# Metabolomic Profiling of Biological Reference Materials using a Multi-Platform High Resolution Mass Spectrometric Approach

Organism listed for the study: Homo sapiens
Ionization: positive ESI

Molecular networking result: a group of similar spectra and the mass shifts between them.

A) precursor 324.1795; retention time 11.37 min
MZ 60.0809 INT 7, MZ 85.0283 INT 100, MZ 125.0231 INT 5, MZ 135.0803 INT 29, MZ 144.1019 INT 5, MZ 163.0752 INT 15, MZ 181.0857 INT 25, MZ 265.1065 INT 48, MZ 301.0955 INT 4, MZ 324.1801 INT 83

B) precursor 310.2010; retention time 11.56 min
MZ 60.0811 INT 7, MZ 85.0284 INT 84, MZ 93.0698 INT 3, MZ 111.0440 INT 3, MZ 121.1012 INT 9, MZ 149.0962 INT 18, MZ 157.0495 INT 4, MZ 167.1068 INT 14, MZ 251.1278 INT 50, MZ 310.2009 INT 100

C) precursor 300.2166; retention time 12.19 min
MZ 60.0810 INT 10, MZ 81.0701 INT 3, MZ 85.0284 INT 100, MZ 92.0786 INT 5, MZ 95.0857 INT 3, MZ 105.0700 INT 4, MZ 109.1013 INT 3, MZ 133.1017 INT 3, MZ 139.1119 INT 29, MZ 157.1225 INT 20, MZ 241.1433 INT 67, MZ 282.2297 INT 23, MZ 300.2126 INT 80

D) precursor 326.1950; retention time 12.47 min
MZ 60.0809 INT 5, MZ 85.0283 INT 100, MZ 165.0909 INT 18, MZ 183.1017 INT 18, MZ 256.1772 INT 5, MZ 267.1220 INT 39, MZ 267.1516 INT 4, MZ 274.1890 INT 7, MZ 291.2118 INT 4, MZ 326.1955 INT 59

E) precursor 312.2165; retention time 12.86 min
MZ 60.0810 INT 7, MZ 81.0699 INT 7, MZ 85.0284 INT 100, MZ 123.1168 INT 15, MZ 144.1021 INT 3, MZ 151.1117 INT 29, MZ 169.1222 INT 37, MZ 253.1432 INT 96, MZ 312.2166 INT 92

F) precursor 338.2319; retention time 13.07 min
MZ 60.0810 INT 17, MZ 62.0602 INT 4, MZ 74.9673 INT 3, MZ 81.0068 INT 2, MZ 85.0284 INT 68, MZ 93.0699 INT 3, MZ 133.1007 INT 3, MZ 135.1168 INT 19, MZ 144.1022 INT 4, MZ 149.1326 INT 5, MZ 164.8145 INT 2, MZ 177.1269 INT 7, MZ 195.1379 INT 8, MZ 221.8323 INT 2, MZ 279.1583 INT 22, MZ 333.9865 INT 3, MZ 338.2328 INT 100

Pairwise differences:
B to E: +2.0154, +H2
B to A: +13.9785, +O -H2
B to F: +28.0309, +C2H4
B to D: +15.9940, +O
C to E: +11.9999, +C

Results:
B: Level 3: CAR 10:3 | C17H27NO4 | [M+H]+.
E: acylcarnitine; CAR 10:2; C17H29NO4; [M+H]+. Double-bond position and branching are not determined.
A: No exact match. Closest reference: Phenylpropionyl-carnitine, C[N+](C)(C)CC(CC(=O)O)OC(=O)CCc1ccccc1 ([M]+ 294.1700), shifted by +30.0106 (+CH2O). That gives C17H26NO5+.
F: CAR 12:3, C19H31NO4, [M+H]+; acylcarnitine by its class-specific fragments.
D: Fragments are those of a acylcarnitine. Mass fits CAR 10:3;O, C17H27NO5, as [M+H]+.
C: acylcarnitine; CAR 9:1; C16H29NO4; [M+H]+. The chain is known only by its carbons and double bonds.
